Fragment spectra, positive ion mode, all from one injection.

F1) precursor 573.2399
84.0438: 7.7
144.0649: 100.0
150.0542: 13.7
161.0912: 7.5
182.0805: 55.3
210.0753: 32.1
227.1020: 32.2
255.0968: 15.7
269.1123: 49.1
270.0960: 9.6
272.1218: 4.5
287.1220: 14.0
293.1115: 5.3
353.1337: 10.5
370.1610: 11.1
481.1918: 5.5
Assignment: Fragment formulas: 269.1123 C12H17N2O5+, 227.1020 C10H15N2O4+, 182.0805 C9H12NO3+, 144.0649 C6H10NO3+. Ion formula C24H37N4O12+; adduct and structure open. tR 216 s.

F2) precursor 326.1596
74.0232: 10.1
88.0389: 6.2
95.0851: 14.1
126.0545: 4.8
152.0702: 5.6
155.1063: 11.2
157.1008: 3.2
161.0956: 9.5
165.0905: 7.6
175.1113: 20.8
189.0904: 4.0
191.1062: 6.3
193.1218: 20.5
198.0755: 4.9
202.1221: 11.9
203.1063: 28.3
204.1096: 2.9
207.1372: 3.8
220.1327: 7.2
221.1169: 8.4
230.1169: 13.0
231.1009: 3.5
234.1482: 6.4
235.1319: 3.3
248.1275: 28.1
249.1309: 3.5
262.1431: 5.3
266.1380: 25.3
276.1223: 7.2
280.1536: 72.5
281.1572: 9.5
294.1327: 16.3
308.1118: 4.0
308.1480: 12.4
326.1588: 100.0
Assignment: Assigned ions: 280.1536 C15H22NO4+, 266.1380 C14H20NO4+, 248.1275 C14H18NO3+, 203.1063 C13H15O2+, 193.1218 C12H17O2+, 175.1113 C12H15O+. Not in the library, but it fragments like 3-Pyrrolidineacetic acid, 2-carboxy-4-[(1Z,3E,5R)-5-carboxy-1-methyl-1,3-hexadien-1-yl]-, (2S,3S,4S)- (CC(=CC=CC(C)C(=O)O)C1CNC(C(=O)O)C1CC(=O)O) offset by +14.0157 = +CH2. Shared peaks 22, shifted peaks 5. Formula C16H23NO6, [M+H]+. The formula is firmer than the structure. tR 227 s.

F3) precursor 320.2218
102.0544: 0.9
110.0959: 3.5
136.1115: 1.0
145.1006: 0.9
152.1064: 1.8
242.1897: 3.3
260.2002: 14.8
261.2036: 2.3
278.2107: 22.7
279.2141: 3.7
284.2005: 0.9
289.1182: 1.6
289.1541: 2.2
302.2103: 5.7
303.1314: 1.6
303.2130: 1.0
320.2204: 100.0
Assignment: Likely formula C19H29NO3 ([M+H]+, ion C19H30NO3+). tR 234 s.

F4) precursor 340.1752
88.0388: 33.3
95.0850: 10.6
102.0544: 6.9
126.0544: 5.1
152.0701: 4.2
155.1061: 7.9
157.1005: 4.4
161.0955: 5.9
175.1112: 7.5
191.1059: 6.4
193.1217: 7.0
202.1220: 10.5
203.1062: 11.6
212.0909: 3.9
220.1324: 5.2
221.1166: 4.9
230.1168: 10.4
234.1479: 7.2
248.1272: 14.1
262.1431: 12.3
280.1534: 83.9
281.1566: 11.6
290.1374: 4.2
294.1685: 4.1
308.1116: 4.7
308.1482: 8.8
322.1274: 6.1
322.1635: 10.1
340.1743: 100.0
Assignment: Likely formula C17H25NO6 ([M+H]+, ion C17H26NO6+). Class: Carboxylic acids and derivatives. tR 237 s.

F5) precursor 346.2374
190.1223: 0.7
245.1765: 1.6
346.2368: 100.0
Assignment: Ion formula C21H32NO3+; adduct and structure open. tR 248 s.

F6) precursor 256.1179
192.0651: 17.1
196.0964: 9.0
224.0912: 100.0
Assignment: Likely formula C12H17NO5 ([M+H]+, ion C12H18NO5+). tR 249 s.
Ranked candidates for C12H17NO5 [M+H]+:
- COC(=O)CCC1(C)C=C(CC(=O)OC)NC1=O 0.08
- COC(=O)C=C1CNC(=O)C1(C)CCC(=O)OC 0.06
- COC(=O)CCC1C(=O)NC2(C)OC(=O)CC12C 0.04
- something else 0.82

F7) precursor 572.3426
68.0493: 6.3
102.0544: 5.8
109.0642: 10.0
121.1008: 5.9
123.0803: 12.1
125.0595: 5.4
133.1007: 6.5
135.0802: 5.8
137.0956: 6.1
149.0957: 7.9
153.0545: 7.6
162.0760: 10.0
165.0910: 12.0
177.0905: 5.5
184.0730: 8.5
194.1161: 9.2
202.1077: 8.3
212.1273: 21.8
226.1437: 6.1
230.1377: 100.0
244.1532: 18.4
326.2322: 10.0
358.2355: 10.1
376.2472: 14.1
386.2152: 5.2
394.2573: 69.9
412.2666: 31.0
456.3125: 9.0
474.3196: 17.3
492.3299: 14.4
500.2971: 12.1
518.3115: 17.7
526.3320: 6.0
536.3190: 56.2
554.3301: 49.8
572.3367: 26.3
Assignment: Ion formula probably C29H50NO10+. tR 260 s.

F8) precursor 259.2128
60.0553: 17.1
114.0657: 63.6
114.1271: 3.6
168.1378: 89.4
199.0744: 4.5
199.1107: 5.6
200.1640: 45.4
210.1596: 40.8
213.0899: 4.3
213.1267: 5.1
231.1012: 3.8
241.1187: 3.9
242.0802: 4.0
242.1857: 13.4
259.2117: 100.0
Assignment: Likely formula C12H26N4O2 ([M+H]+, ion C12H27N4O2+). tR 264 s.

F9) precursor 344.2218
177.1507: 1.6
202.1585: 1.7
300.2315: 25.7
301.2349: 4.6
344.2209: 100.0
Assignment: Fragment formulas: 300.2315 C20H30NO+, 202.1585 C14H20N+. Ion formula C21H30NO3+; adduct and structure open. Class: Pyridines and derivatives. tR 267 s.
Ranked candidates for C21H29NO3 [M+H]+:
- CCc1cc(CCC2(C3CCCC3)CC(=O)CC(=O)O2)cc(CC)n1 0.30
- something else 0.70

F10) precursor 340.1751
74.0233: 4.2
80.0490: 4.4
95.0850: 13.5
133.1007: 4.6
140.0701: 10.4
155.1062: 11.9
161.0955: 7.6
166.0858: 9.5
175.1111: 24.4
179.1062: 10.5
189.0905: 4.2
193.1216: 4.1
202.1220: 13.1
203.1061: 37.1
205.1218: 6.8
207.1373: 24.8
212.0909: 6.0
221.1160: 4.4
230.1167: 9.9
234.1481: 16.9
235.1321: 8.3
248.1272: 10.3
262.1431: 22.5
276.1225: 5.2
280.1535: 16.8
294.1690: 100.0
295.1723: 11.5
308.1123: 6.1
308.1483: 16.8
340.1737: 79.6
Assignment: Assigned ions: 294.1690 C16H24NO4+, 207.1373 C13H19O2+, 203.1061 C13H15O2+. Likely formula C17H25NO6 ([M+H]+, ion C17H26NO6+). tR 270 s.

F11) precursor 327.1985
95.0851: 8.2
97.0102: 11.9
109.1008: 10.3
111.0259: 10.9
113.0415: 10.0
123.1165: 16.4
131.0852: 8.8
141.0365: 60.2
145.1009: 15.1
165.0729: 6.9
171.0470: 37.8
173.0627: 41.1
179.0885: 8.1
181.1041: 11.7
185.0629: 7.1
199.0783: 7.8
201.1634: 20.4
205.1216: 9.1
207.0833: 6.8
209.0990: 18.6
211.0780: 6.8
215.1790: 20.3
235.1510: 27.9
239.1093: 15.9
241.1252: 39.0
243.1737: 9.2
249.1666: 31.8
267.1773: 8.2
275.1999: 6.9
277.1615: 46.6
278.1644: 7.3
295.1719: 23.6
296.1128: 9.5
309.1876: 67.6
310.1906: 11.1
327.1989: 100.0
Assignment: Ion formula C18H31O3S+; adduct and structure open. tR 270 s.

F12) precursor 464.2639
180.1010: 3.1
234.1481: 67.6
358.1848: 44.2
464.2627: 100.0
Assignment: Ion formula probably C25H38NO7+. tR 279 s.

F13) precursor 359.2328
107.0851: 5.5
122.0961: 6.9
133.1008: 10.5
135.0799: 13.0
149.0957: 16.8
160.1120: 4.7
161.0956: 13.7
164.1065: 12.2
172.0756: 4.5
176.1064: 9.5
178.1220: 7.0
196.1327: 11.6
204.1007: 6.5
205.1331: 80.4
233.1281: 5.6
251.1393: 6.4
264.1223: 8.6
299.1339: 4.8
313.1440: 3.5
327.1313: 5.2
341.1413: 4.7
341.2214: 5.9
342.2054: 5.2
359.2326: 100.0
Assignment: Peaks explained: 205.1331 C12H17N2O+, 161.0956 C11H13O+, 149.0957 C10H13O+. Ion formula C21H31N2O3+; adduct and structure open. tR 282 s.

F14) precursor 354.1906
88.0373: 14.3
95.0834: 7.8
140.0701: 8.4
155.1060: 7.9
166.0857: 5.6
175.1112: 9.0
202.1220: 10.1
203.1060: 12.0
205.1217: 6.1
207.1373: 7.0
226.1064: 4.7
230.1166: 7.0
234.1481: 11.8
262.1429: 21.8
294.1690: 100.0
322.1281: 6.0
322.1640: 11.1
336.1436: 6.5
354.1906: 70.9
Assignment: Fragment formulas: 294.1690 C16H24NO4+, 262.1429 C15H20NO3+. Likely formula C18H27NO6 ([M+H]+, ion C18H28NO6+). Class: Carboxylic acids and derivatives. tR 291 s.
Ranked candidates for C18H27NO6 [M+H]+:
- COC(=O)CC1C(C(C)=CC=CC(C)C(=O)OC)CNC1C(=O)OC (in silico) 0.12
- something else 0.88

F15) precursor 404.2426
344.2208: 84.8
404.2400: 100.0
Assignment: Ion formula probably C23H34NO5+. tR 292 s.

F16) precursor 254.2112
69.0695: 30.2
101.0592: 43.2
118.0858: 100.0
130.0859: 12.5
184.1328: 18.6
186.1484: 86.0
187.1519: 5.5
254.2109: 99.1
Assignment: Ion formula C15H28NO2+; adduct and structure open. tR 295 s.

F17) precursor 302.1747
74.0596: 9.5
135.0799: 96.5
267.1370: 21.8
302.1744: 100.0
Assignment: Fragment formulas: 267.1370 C18H19O2+, 135.0799 C9H11O+, 74.0596 C3H8NO+. Ion formula C18H24NO3+; adduct and structure open. tR 299 s.

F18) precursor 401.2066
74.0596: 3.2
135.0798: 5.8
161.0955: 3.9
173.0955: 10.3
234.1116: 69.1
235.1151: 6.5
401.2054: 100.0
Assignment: Fragments: 234.1116 C13H16NO3+, 173.0955 C12H13O+, 161.0955 C11H13O+, 135.0798 C9H11O+. Likely formula C22H28N2O5 ([M+H]+, ion C22H29N2O5+). tR 312 s.
Ranked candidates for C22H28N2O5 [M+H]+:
- CC(Cc1ccc(OCC2CNC(=O)O2)cc1)NCC(O)COc1ccccc1 (in silico) 0.20
- something else 0.80

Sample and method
Source given for the study: environmental samples
Mass spectrometer: LTQ Orbitrap Elite
Preparation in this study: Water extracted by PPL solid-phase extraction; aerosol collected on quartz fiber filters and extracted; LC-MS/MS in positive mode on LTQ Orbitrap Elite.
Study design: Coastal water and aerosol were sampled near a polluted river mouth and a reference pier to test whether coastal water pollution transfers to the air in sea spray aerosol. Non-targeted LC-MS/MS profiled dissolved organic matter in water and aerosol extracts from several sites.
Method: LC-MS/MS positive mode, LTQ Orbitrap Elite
Extract: PPL solid-phase extraction
Latitude and longitude as deposited: 32.87 N, 117.26 W
Material: seawater or river water
Setting: surf zone
Title: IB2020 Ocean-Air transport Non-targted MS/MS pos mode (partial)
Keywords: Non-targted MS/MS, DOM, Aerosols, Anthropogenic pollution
